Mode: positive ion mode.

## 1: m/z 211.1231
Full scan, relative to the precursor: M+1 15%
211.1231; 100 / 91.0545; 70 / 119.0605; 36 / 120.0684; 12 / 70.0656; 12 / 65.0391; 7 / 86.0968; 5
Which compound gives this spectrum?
The ion is C14H15N2+. It comes off at 0.4 min. Energy setting: 57.
Peaks:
- 211.1231: C14H15N2+ precursor
- 120.0684: C7H8N2+•
- 119.0605: C7H7N2+
- 91.0545: C7H7+
- 70.0656: C4H8N+
- 65.0391: C5H5+

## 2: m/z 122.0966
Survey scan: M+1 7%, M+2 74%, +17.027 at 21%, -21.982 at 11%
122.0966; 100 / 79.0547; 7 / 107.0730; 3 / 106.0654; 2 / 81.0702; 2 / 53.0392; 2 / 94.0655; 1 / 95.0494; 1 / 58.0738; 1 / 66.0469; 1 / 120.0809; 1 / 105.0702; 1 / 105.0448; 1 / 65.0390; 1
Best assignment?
Level 3: related to the [M+H]+ ion of 3,5-Dimethylpyridine, Cc1cncc(C)c1, with +CH2 (+14.0157 Da). (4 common, 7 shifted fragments) Likely C8H11N, observed as [M+H]+. Suggests one more CH2 (methylated form or homolog). The formula is firmer than the structure. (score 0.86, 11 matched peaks). It comes off at 0.5 min. Energy setting: 57.
Peaks:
- 122.0966: C8H12N+ precursor
- 107.0730: C7H9N+•
- 106.0654: C7H8N+
- 105.0702: C8H9+
- 94.0655: C6H8N+
- 81.0702: C6H9+
- 79.0547: C6H7+
- 65.0390: C5H5+
- 53.0392: C4H5+

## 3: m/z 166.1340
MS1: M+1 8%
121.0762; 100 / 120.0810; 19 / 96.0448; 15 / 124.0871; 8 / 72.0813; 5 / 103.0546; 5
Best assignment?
Likely formula C9H15N3 ([M+H]+, ion C9H16N3+). It comes off at 0.8 min. Energy setting: 57.
Peaks:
- 124.0871: C6H10N3+
- 121.0762: C7H9N2+
- 120.0810: C8H10N+
- 72.0813: C4H10N+
Possible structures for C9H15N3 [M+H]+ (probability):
- N',N'-dimethyl-N-pyridin-2-ylethane-1,2-diamine, CN(C)CCNc1ccccn1, p=0.33
- N-ethyl-N'-pyridin-2-ylethane-1,2-diamine, CCNCCNc1ccccn1, p=0.10
- something else, p=0.57

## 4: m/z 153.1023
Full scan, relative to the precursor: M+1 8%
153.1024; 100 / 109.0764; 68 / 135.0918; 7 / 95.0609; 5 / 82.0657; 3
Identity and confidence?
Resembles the [M+H]+ spectrum of 3-(1H-imidazol-4-yl)-2-methylpropanoic acid (CC(Cc1cnc[nH]1)C(=O)O, m/z 155.0815); the precursor differs by +CH2 -O. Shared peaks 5, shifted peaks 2. Formula C8H12N2O, [M+H]+. The link is tentative. It comes off at 1.7 min. Energy setting: 57.
Peaks:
- 153.1024: C8H13N2O+ precursor
- 135.0918: C8H11N2+
- 109.0764: C6H9N2+
- 95.0609: C5H7N2+
- 82.0657: C5H8N+

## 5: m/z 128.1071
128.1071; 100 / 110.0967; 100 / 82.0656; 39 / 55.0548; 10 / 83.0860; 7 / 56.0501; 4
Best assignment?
Likely formula C7H13NO ([M+H]+, ion C7H14NO+). It comes off at 1.8 min. Energy setting: 57.
Peaks:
- 128.1071: C7H14NO+ precursor
- 110.0967: C7H12N+
- 83.0860: C6H11+
- 82.0656: C5H8N+
- 56.0501: C3H6N+
- 55.0548: C4H7+

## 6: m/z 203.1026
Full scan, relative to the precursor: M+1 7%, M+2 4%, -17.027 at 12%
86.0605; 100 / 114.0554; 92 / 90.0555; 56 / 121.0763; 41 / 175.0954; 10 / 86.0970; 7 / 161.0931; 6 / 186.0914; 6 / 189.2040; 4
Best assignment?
Likely formula C8H14N2O4 ([M+H]+, ion C8H15N2O4+). Class: Carboxylic acids and derivatives. It comes off at 2.0 min. Energy setting: 57.
Peaks:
- 161.0931: C6H13N2O3+
- 121.0763: C7H9N2+
- 114.0554: C5H8NO2+
- 90.0555: C3H8NO2+
- 86.0970: C5H12N+
- 86.0605: C4H8NO+
Possible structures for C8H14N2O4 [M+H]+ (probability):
- 2-[[(2S)-2-acetamidopropanoyl]amino]propanoic acid, CC(=O)NC(C)C(=O)NC(C)C(=O)O, p=0.51
- something else, p=0.49

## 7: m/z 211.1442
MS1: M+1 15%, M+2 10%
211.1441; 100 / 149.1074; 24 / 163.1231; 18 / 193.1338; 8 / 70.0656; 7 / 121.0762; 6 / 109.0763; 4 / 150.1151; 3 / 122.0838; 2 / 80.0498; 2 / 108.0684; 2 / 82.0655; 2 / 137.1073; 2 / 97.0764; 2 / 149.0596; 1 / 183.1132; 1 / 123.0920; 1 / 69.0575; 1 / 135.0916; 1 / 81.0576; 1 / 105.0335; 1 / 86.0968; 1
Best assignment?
The ion is C11H19N2O2+. It comes off at 2.0 min. Energy setting: 57.
Peaks:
- 211.1441: C11H19N2O2+ precursor
- 193.1338: C11H17N2O+
- 183.1132: C9H15N2O2+
- 163.1231: C10H15N2+
- 150.1151: C9H14N2+•
- 149.1074: C9H13N2+
- 137.1073: C8H13N2+
- 135.0916: C8H11N2+
- 123.0920: C7H11N2+
- 121.0762: C7H9N2+
- 109.0763: C6H9N2+
- 105.0335: C7H5O+
- 97.0764: C5H9N2+
- 86.0968: C5H12N+
- 82.0655: C5H8N+
- 80.0498: C5H6N+
- 70.0656: C4H8N+

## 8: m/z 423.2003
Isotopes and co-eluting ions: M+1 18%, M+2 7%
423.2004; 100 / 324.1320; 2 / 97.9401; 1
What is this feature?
Likely formula C18H32N4O5 ([M+K]+, ion C18H32KN4O5+). Class: Polypeptides. This ion alone may not settle the call. It comes off at 2.3 min. Energy setting: 57.
Peaks:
- 423.2004: C18H32KN4O5+ precursor
- 324.1320: C13H23KN3O4+

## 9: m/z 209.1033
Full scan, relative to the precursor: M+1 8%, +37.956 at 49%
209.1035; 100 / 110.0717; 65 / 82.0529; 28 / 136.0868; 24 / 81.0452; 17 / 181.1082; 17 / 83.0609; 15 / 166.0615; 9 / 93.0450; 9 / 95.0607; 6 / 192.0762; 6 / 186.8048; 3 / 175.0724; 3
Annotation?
Likely formula C9H12N4O2 ([M+H]+, ion C9H13N4O2+). Class: Carboxylic acids and derivatives. It comes off at 2.3 min. Energy setting: 57.
Peaks:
- 209.1035: C9H13N4O2+ precursor
- 181.1082: C8H13N4O+
- 166.0615: C7H8N3O2+
- 136.0868: C7H10N3+
- 110.0717: C5H8N3+
- 95.0607: C5H7N2+
- 93.0450: C5H5N2+
- 83.0609: C4H7N2+
- 81.0452: C4H5N2+
Possible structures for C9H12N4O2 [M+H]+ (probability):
- 3-(1H-imidazol-5-ylmethyl)-6-methylpiperazine-2,5-dione, CC1NC(=O)C(Cc2cnc[nH]2)NC1=O (in silico), p=0.15
- CC1N=C(C(N)Cc2cnc[nH]2)OC1=O (in silico), p=0.03
- something else, p=0.82

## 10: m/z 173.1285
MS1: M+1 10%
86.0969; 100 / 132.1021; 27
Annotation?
The ion is C8H17N2O2+. Class: Carboxylic acids and derivatives. May be an in-source fragment. It comes off at 2.3 min. Energy setting: 57.
Peaks:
- 132.1021: C6H14NO2+
- 86.0969: C5H12N+

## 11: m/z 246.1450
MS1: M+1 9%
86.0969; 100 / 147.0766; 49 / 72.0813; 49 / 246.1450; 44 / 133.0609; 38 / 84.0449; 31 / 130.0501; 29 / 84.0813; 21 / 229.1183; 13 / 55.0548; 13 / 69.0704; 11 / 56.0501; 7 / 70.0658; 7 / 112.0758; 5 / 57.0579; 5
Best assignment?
Likely formula C10H19N3O4 ([M+H]+, ion C10H20N3O4+). Class: Carboxylic acids and derivatives. It comes off at 2.7 min. Energy setting: 57.
Peaks:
- 246.1450: C10H20N3O4+ precursor
- 229.1183: C10H17N2O4+
- 147.0766: C5H11N2O3+
- 133.0609: C4H9N2O3+
- 130.0501: C5H8NO3+
- 112.0758: C6H10NO+
- 86.0969: C5H12N+
- 84.0813: C5H10N+
- 84.0449: C4H6NO+
- 72.0813: C4H10N+
- 70.0658: C4H8N+
- 69.0704: C5H9+
- 56.0501: C3H6N+
- 55.0548: C4H7+
Possible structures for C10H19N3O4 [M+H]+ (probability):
- Ile-Asn, CCC(C)C(N)C(=O)NC(CC(N)=O)C(=O)O, p=0.30
- leucylasparagine, CC(C)CC(N)C(=O)NC(CC(N)=O)C(=O)O, p=0.10
- something else, p=0.60

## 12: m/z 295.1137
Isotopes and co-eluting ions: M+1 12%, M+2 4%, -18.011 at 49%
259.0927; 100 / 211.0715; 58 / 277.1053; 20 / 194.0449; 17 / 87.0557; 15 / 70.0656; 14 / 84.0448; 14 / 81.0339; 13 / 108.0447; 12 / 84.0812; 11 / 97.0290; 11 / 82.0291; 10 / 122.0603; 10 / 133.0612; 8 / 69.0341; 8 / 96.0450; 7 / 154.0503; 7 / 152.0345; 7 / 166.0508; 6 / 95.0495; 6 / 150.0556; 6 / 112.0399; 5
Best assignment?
Likely formula C10H18N2O8 ([M+H]+, ion C10H19N2O8+). It comes off at 2.9 min. Energy setting: 57.
Peaks:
- 259.0927: C10H15N2O6+
- 211.0715: C9H11N2O4+
- 194.0449: C9H8NO4+
- 166.0508: C8H8NO3+
- 154.0503: C7H8NO3+
- 152.0345: C7H6NO3+
- 150.0556: C8H8NO2+
- 133.0612: C4H9N2O3+
- 122.0603: C7H8NO+
- 112.0399: C5H6NO2+
- 108.0447: C6H6NO+
- 97.0290: C5H5O2+
- 96.0450: C5H6NO+
- 95.0495: C6H7O+
- 87.0557: C3H7N2O+
- 84.0812: C5H10N+
- 84.0448: C4H6NO+
- 82.0291: C4H4NO+
- 81.0339: C5H5O+
- 70.0656: C4H8N+
- 69.0341: C4H5O+
Possible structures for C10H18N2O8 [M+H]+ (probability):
- NC(=O)CC(N)C(=O)OC(C=O)C(O)C(O)C(O)CO, p=0.10
- Fructose-asparagine, NC(=O)CC(NCC(=O)C(O)C(O)C(O)CO)C(=O)O, p=0.03
- something else, p=0.87

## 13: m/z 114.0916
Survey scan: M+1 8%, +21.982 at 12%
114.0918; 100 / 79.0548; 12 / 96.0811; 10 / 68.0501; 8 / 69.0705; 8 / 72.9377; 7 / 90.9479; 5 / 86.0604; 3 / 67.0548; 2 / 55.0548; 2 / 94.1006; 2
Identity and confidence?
The ion is C6H12NO+. It comes off at 3.6 min. Energy setting: 57.
Peaks:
- 114.0918: C6H12NO+ precursor
- 96.0811: C6H10N+
- 86.0604: C4H8NO+
- 79.0548: C6H7+
- 69.0705: C5H9+
- 68.0501: C4H6N+
- 67.0548: C5H7+
- 55.0548: C4H7+

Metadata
Instrument: Thermo Q Exactive HF hybrid Orbitrap
Medium: Brain Heart Infusion
Material: bacterial growth medium
Run type: medium control
Treatment: Tripelennaminehydrochloride
Dose: 20 µM
Project: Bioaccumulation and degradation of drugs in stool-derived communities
